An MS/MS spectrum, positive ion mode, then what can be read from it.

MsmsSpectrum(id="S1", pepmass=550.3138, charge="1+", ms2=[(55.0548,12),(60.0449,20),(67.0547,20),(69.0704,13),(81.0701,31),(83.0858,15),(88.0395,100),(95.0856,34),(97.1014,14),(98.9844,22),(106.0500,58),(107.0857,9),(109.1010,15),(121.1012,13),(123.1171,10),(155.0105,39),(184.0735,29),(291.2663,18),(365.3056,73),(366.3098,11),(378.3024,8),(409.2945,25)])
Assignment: The ion is C26H49NO9P+. Likely class: Glycerophospholipids. It comes off at 6.5 min.

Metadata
Organism: Mus musculus
MS platform: Q Exactive
Preparation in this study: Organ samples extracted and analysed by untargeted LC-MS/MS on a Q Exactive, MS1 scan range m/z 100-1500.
This injection: sex: female
Study: ABX 3D Mouse Plates 22-28
Keywords: 3DMouse
Repository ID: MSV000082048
